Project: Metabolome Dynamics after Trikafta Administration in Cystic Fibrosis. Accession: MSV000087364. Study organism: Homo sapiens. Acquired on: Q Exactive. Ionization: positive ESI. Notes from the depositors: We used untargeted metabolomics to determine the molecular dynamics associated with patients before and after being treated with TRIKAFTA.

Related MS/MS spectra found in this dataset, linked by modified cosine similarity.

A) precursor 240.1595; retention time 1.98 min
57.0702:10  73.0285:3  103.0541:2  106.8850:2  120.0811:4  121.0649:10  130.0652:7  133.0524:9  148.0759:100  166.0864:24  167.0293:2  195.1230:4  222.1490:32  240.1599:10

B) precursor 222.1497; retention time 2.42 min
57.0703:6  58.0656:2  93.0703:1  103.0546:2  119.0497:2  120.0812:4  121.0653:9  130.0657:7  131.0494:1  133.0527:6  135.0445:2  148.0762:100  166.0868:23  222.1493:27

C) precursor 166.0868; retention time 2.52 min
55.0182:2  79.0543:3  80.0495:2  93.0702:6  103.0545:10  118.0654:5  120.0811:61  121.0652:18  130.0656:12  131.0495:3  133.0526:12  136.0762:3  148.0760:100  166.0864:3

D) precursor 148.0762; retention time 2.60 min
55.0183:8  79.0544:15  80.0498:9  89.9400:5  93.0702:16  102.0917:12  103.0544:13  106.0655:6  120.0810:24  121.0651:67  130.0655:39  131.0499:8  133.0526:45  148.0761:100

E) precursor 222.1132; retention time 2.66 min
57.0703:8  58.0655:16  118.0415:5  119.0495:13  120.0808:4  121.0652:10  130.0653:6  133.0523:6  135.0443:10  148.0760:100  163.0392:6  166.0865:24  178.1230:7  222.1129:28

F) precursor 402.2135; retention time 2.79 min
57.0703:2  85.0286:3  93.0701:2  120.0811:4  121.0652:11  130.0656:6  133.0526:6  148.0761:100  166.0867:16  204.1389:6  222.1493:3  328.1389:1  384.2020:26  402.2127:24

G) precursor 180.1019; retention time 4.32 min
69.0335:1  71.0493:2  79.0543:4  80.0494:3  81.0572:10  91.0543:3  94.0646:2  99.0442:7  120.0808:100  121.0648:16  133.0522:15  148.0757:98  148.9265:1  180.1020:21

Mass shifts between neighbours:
F = A +C6H10O5 (162.0540)
A = B +H2O (18.0099)
A = E +CH6 (18.0463)
F = C +C10H20O6 (236.1266)
G = C +CH2 (14.0150)
C = D +H2O (18.0106)

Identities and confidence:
A: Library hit: Salbutamol; C13H21NO3; [M+H]+; CC(C)(C)NCC(O)c1ccc(O)c(CO)c1. (Benzenoids > Benzene and substituted derivatives)
F: Composition C19H32NO8+; not identified further. Likely class: Organooxygen compounds.
B: Composition C13H20NO2+; not identified further. Likely class: Benzene and substituted derivatives.
E: Composition C12H16NO3+; not identified further. Confidence 0.99.
C: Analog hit: Pycnarrhine | COc1cc2c(cc1O)C=[N+](C)CC2 | [M]+ | delta -26.0157 | -C2H2. That gives C9H12NO2+. The link is tentative.
G: Composition C10H14NO2+; not identified further.
D: Composition C9H10NO+; not identified further. May be an in-source fragment.
